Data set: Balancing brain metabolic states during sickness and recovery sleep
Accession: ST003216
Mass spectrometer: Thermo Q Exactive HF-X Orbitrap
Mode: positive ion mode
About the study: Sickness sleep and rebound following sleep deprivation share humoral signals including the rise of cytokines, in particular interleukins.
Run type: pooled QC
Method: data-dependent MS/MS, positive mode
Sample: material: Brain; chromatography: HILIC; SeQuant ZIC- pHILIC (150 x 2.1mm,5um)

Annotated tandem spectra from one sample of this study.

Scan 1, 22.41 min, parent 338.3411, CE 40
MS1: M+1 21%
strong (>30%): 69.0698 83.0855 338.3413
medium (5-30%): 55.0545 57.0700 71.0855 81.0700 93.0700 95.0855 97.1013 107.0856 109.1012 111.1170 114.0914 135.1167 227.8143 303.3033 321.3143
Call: [M+H]+ of FA 22:1 amide, C22H43NO; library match, given at the level the spectrum supports.
Peak formulas, by exact mass: 338.3413: C22H44NO+ (precursor); 321.3143: C22H41O+ (loss of NH3); 303.3033: C22H39+ (loss of H2O + NH3); 135.1167: C10H15+; 114.0914: C6H12NO+; 111.1170: C8H15+; 109.1012: C8H13+; 107.0856: C8H11+; 97.1013: C7H13+; 95.0855: C7H11+; 93.0700: C7H9+; 83.0855: C6H11+; 81.0700: C6H9+; 71.0855: C5H11+; 69.0698: C5H9+; 57.0700: C4H9+; 55.0545: C4H7+

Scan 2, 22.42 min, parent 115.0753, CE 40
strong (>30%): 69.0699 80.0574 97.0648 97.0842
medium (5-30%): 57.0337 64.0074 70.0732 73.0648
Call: Ion C6H11O2+, likely [M+H]+ of C6H10O2; structure open. Likely class: Lactones.
Ranked candidates for C6H10O2 [M+H]+: Caprolactone, O=C1CCCCCO1 26%; Hexane-2,5-dione, CC(=O)CCC(C)=O 4%; Gamma-Caprolactone, CCC1CCC(=O)O1 4%; 3,4-hexanedione, CCC(=O)C(=O)CC 4%; something else 62%
Peak formulas, by exact mass: 97.0648: C6H9O+ (loss of H2O); 73.0648: C4H9O+ (loss of C2H2O); 69.0699: C5H9+ (loss of CH2O2); 57.0337: C3H5O+ (loss of C3H6O)

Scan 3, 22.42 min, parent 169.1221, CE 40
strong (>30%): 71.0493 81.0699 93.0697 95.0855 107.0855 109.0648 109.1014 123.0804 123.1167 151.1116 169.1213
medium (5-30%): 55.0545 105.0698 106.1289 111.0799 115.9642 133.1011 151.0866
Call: Ion C10H17O2+, likely [M+H]+ of C10H16O2; structure open.
Peak formulas, by exact mass: 169.1213: C10H17O2+ (precursor); 151.1116: C10H15O+ (loss of H2O); 133.1011: C10H13+ (loss of 2 H2O); 123.1167: C9H15+ (loss of CH2O2); 123.0804: C8H11O+ (loss of C2H6O); 111.0799: C7H11O+ (loss of C3H6O); 109.1014: C8H13+ (loss of C2H4O2); 109.0648: C7H9O+ (loss of C3H8O); 107.0855: C8H11+ (loss of C2H6O2); 105.0698: C8H9+ (loss of C2H8O2); 95.0855: C7H11+ (loss of C3H6O2); 93.0697: C7H9+ (loss of C3H8O2); 81.0699: C6H9+ (loss of C4H8O2); 71.0493: C4H7O+ (loss of C6H10O); 55.0545: C4H7+ (loss of C6H10O2)

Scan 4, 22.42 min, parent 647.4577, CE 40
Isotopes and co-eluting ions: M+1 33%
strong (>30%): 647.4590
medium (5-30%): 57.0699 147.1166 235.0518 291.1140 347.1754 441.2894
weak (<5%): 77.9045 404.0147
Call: Ion C42H64O3P+, likely [M+H]+ of C42H63O3P; structure open.
Ranked candidates for C42H63O3P [M+H]+: Irgafos 168, CC(C)(C)c1ccc(OP(Oc2ccc(C(C)(C)C)cc2C(C)(C)C)Oc2ccc(C(C)(C)C)cc2C(C)(C)C)c(C(C)(C)C)c1 30%; tris(3,5-ditert-butylphenyl) phosphite, CC(C)(C)c1cc(OP(Oc2cc(C(C)(C)C)cc(C(C)(C)C)c2)Oc2cc(C(C)(C)C)cc(C(C)(C)C)c2)cc(C(C)(C)C)c1 7%; something else 63%
Peak formulas, by exact mass: 647.4590: C42H64O3P+ (precursor); 347.1754: C20H28O3P+; 291.1140: C16H20O3P+; 235.0518: C12H12O3P+; 147.1166: C11H15+; 57.0699: C4H9+

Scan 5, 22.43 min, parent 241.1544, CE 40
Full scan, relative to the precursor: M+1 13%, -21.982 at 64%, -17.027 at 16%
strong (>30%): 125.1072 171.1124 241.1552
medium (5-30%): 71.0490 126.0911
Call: Composition C12H21N2O3+; not identified further.
Peak formulas, by exact mass: 241.1552: C12H21N2O3+ (precursor); 171.1124: C8H15N2O2+ (loss of C4H6O); 126.0911: C7H12NO+ (loss of C5H9NO2); 125.1072: C7H13N2+ (loss of C5H8O3); 71.0490: C4H7O+ (loss of C8H14N2O2)

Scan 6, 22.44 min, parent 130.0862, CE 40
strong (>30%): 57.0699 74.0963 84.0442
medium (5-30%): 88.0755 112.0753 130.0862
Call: Ion C6H12NO2+, likely [M+H]+ of C6H11NO2; structure open.
Ranked candidates for C6H11NO2 [M+H]+: Pipecolic acid, O=C(O)C1CCCCN1 37%; N-(2-methylpropyl)-2-oxoacetamide, CC(C)CNC(=O)C=O 4%; something else 59%
Peak formulas, by exact mass: 130.0862: C6H12NO2+ (precursor); 112.0753: C6H10NO+ (loss of H2O); 88.0755: C4H10NO+ (loss of C2H2O); 84.0442: C4H6NO+ (loss of C2H6O); 74.0963: C4H12N+ (loss of C2O2); 57.0699: C4H9+ (loss of C2H3NO2)

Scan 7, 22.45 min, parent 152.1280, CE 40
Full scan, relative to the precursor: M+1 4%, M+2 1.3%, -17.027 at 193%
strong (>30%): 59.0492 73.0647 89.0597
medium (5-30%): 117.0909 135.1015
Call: Ion C6H18NO3+, likely [M+NH4]+ of C6H14O3; structure open. Likely class: Organooxygen compounds.
Peak formulas, by exact mass: 135.1015: C6H15O3+ (loss of NH3); 117.0909: C6H13O2+ (loss of H2O + NH3); 89.0597: C4H9O2+ (loss of C2H9NO); 73.0647: C4H9O+ (loss of C2H9NO2); 59.0492: C3H7O+ (loss of C3H11NO2)

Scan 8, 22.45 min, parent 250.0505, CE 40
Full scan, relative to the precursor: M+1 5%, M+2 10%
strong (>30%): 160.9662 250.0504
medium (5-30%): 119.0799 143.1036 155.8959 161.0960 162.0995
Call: No annotation.

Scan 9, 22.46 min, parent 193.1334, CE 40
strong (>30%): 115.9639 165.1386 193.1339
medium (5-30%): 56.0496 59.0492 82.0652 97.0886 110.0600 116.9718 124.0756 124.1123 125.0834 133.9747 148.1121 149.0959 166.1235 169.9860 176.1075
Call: Composition C11H17N2O+; not identified further.
Peak formulas, by exact mass: 193.1339: C11H17N2O+ (precursor); 176.1075: C11H14NO+ (loss of NH3); 165.1386: C10H17N2+ (loss of CO); 149.0959: C10H13O+ (loss of CH4N2); 148.1121: C10H14N+ (loss of CH3NO); 124.1123: C8H14N+ (loss of C3H3NO); 124.0756: C7H10NO+ (loss of C4H7N); 110.0600: C6H8NO+ (loss of C5H9N); 82.0652: C5H8N+ (loss of C6H9NO); 59.0492: C3H7O+ (loss of C8H10N2); 56.0496: C3H6N+ (loss of C8H11NO)

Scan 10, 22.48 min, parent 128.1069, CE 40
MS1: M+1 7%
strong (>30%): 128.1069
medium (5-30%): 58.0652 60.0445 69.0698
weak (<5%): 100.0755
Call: Composition C7H14NO+; not identified further.
Peak formulas, by exact mass: 128.1069: C7H14NO+ (precursor); 100.0755: C5H10NO+ (loss of C2H4); 69.0698: C5H9+ (loss of C2H5NO); 60.0445: C2H6NO+ (loss of C5H8); 58.0652: C3H8N+ (loss of C4H6O)

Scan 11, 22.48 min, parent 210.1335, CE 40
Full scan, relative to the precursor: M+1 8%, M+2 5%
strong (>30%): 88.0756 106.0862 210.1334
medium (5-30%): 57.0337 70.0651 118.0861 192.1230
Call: Composition C8H20NO5+; not identified further.
Peak formulas, by exact mass: 210.1334: C8H20NO5+ (precursor); 192.1230: C8H18NO4+ (loss of H2O); 118.0861: C5H12NO2+ (loss of C3H8O3); 106.0862: C4H12NO2+ (loss of C4H8O3); 88.0756: C4H10NO+ (loss of C4H10O4); 70.0651: C4H8N+ (loss of C4H12O5); 57.0337: C3H5O+ (loss of C5H15NO4)

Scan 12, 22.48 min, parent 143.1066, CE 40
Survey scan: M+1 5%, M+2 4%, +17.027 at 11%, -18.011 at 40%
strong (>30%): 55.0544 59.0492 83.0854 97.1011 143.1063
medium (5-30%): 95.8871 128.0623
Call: Composition C8H15O2+; not identified further.
Peak formulas, by exact mass: 143.1063: C8H15O2+ (precursor); 97.1011: C7H13+ (loss of CH2O2); 83.0854: C6H11+ (loss of C2H4O2); 59.0492: C3H7O+ (loss of C5H8O); 55.0544: C4H7+ (loss of C4H8O2)

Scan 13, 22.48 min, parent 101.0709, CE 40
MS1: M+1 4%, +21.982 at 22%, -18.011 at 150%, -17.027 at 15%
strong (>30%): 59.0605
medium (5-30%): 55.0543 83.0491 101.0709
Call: Ion C4H9N2O+, likely [M+H]+ of C4H8N2O; structure open.
Peak formulas, by exact mass: 101.0709: C4H9N2O+ (precursor); 59.0605: C2H7N2+ (loss of C2H2O)

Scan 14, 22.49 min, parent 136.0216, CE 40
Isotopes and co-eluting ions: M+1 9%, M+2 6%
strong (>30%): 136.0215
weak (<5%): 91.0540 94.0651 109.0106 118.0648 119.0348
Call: Composition C7H6NS+; not identified further.
Peak formulas, by exact mass: 136.0215: C7H6NS+ (precursor); 109.0106: C6H5S+ (loss of HCN)

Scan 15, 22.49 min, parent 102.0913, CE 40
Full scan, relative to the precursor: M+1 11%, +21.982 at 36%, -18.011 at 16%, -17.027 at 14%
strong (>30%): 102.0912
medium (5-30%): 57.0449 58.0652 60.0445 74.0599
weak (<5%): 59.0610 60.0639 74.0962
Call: Composition C5H12NO+; not identified further.
Peak formulas, by exact mass: 102.0912: C5H12NO+ (precursor); 74.0962: C4H12N+ (loss of CO); 74.0599: C3H8NO+ (loss of C2H4); 60.0445: C2H6NO+ (loss of C3H6); 58.0652: C3H8N+ (loss of C2H4O)

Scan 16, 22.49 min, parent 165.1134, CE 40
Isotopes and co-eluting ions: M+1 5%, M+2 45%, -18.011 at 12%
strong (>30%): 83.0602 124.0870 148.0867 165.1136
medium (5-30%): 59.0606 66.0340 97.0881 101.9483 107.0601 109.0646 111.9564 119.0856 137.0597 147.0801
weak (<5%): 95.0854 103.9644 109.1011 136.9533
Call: Composition C8H13N4+; not identified further.
Peak formulas, by exact mass: 165.1136: C8H13N4+ (precursor); 148.0867: C8H10N3+ (loss of NH3); 124.0870: C6H10N3+ (loss of C2H3N); 107.0601: C6H7N2+ (loss of C2H6N2); 83.0602: C4H7N2+ (loss of C4H6N2); 66.0340: C4H4N+ (loss of C4H9N3); 59.0606: C2H7N2+ (loss of C6H6N2)

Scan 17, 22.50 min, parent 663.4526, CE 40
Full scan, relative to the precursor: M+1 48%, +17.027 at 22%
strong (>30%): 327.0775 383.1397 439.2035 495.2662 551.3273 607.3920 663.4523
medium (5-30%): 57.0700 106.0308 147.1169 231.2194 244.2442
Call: C42H64O4P+ fits the precursor and fragments; [M+H]+ of C42H63O4P. Structure not assigned.
Peak formulas, by exact mass: 663.4523: C42H64O4P+ (precursor); 607.3920: C38H56O4P+ (loss of C4H8); 551.3273: C34H48O4P+ (loss of C8H16); 495.2662: C30H40O4P+ (loss of C12H24); 439.2035: C26H32O4P+; 383.1397: C22H24O4P+; 327.0775: C18H16O4P+; 147.1169: C11H15+; 57.0700: C4H9+

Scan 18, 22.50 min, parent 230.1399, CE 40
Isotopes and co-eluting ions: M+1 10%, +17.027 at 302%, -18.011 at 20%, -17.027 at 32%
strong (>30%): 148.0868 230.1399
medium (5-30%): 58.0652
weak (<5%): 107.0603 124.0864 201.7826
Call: Best ion formula, uncertain: C12H16N5+.
Peak formulas, by exact mass: 230.1399: C12H16N5+ (precursor); 148.0868: C8H10N3+ (loss of C4H6N2); 124.0864: C6H10N3+ (loss of C6H6N2); 107.0603: C6H7N2+ (loss of C6H9N3); 58.0652: C3H8N+ (loss of C9H8N4)

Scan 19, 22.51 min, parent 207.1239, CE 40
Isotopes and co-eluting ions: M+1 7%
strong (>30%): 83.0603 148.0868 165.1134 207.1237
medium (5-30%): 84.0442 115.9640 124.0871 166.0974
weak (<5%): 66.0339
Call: Composition C10H15N4O+; not identified further.
Peak formulas, by exact mass: 207.1237: C10H15N4O+ (precursor); 166.0974: C8H12N3O+ (loss of C2H3N); 165.1134: C8H13N4+ (loss of C2H2O); 148.0868: C8H10N3+ (loss of C2H5NO); 124.0871: C6H10N3+ (loss of C4H5NO); 84.0442: C4H6NO+ (loss of C6H9N3); 83.0603: C4H7N2+ (loss of C6H8N2O); 66.0339: C4H4N+ (loss of C6H11N3O)

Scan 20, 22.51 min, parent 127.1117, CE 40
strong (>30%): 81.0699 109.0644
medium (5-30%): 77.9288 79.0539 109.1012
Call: Composition C8H15O+; not identified further. Possibly formed in the source.
Peak formulas, by exact mass: 109.1012: C8H13+ (loss of H2O); 81.0699: C6H9+ (loss of C2H6O); 79.0539: C6H7+ (loss of C2H8O)

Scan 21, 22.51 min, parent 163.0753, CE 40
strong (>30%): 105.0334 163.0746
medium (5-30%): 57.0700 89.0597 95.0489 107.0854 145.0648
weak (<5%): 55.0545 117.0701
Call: Composition C10H11O2+; not identified further.
Ranked candidates for C10H10O2 [M+H]+: Benzoylacetone, CC(=O)CC(=O)c1ccccc1 19%; something else 81%
Peak formulas, by exact mass: 163.0746: C10H11O2+ (precursor); 145.0648: C10H9O+ (loss of H2O); 117.0701: C9H9+ (loss of CH2O2); 107.0854: C8H11+ (loss of C2O2); 105.0334: C7H5O+ (loss of C3H6O); 95.0489: C6H7O+ (loss of C4H4O); 55.0545: C4H7+ (loss of C6H4O2)

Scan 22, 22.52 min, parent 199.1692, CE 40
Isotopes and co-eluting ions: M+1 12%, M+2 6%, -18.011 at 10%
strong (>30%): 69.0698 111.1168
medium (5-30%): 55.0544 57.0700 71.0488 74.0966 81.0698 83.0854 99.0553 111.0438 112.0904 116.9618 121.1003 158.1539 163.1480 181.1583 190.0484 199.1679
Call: Composition C12H23O2+; not identified further.
Peak formulas, by exact mass: 199.1679: C12H23O2+ (precursor); 181.1583: C12H21O+ (loss of H2O); 163.1480: C12H19+ (loss of 2 H2O); 121.1003: C9H13+ (loss of C3H10O2); 111.1168: C8H15+ (loss of C4H8O2); 83.0854: C6H11+ (loss of C6H12O2); 81.0698: C6H9+ (loss of C6H14O2); 71.0488: C4H7O+ (loss of C8H16O); 69.0698: C5H9+ (loss of C7H14O2); 57.0700: C4H9+ (loss of C8H14O2); 55.0544: C4H7+ (loss of C8H16O2)

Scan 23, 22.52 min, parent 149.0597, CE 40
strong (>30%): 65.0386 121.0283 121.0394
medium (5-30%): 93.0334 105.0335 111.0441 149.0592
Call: Composition C9H9O2+; not identified further.
Ranked candidates for C9H10O3 [M+H-H2O]+: Ethyl salicylate, CCOC(=O)c1ccccc1O 20%; 2-Ethoxybenzoic acid, CCOc1ccccc1C(=O)O 3%; something else 77%
Peak formulas, by exact mass: 149.0592: C9H9O2+ (precursor); 121.0283: C7H5O2+ (loss of C2H4); 111.0441: C6H7O2+ (loss of C3H2); 105.0335: C7H5O+ (loss of C2H4O); 93.0334: C6H5O+ (loss of C3H4O); 65.0386: C5H5+ (loss of C4H4O2)

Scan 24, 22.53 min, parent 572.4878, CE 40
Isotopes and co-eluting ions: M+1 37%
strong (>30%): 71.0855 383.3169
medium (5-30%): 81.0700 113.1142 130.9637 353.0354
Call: triacylglycerol; TG 30:0; C33H62O6; [M+NH4]+.
Peak formulas, by exact mass: 81.0700: C6H9+; 71.0855: C5H11+

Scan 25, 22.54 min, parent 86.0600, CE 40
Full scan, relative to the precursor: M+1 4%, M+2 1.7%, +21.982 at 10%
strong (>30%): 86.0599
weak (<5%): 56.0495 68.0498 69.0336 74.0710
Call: Composition C4H8NO+; not identified further. Possibly formed in the source.
Peak formulas, by exact mass: 86.0599: C4H8NO+ (precursor); 69.0336: C4H5O+ (loss of NH3); 68.0498: C4H6N+ (loss of H2O); 56.0495: C3H6N+ (loss of CH2O)

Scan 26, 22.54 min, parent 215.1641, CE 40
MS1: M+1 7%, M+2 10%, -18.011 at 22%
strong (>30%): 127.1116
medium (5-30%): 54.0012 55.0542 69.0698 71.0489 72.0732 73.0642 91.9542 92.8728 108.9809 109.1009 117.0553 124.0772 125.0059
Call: Composition C12H23O3+; not identified further.
Peak formulas, by exact mass: 127.1116: C8H15O+ (loss of C4H8O2); 117.0553: C5H9O3+ (loss of C7H14); 109.1009: C8H13+ (loss of C4H10O3); 73.0642: C4H9O+ (loss of C8H14O2); 71.0489: C4H7O+ (loss of C8H16O2); 69.0698: C5H9+ (loss of C7H14O3); 55.0542: C4H7+ (loss of C8H16O3)

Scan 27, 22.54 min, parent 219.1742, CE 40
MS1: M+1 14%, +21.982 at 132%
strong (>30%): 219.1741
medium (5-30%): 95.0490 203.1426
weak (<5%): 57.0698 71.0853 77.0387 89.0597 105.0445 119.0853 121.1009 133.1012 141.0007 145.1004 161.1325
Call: Composition C15H23O+; not identified further.
Peak formulas, by exact mass: 219.1741: C15H23O+ (precursor); 203.1426: C14H19O+ (loss of CH4); 161.1325: C12H17+ (loss of C3H6O); 145.1004: C11H13+ (loss of C4H10O); 133.1012: C10H13+ (loss of C5H10O); 121.1009: C9H13+ (loss of C6H10O); 119.0853: C9H11+ (loss of C6H12O); 95.0490: C6H7O+ (loss of C9H16); 77.0387: C6H5+ (loss of C9H18O); 71.0853: C5H11+ (loss of C10H12O); 57.0698: C4H9+ (loss of C11H14O)

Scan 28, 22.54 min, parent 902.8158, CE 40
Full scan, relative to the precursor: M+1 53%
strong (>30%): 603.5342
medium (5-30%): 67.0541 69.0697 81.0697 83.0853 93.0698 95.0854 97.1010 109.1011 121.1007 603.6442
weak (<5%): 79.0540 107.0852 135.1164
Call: triacylglycerol; TG 54:3; C57H104O6; [M+NH4]+. Sum composition; the individual chains are not resolved.
Peak formulas, by exact mass: 603.6442: C42H83O+; 603.5342: C39H71O4+; 135.1164: C10H15+; 121.1007: C9H13+; 109.1011: C8H13+; 107.0852: C8H11+; 97.1010: C7H13+; 95.0854: C7H11+; 93.0698: C7H9+; 83.0853: C6H11+; 81.0697: C6H9+; 79.0540: C6H7+; 69.0697: C5H9+; 67.0541: C5H7+

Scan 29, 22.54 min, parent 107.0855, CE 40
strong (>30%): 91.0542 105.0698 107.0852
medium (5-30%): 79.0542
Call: Composition C8H11+; not identified further.
Ranked candidates for C8H12O [M+H-H2O]+: 2,5-dimethylcyclohexa-2,4-dien-1-ol, CC1=CC=C(C)C(O)C1 7%; 1,5-dimethylcyclohexa-2,4-dien-1-ol, CC1=CC=CC(C)(O)C1 6%; 1,4-dimethylcyclohexa-2,4-dien-1-ol, CC1=CCC(C)(O)C=C1 5%; something else 82%
Peak formulas, by exact mass: 107.0852: C8H11+ (precursor); 91.0542: C7H7+ (loss of CH4); 79.0542: C6H7+ (loss of C2H4)
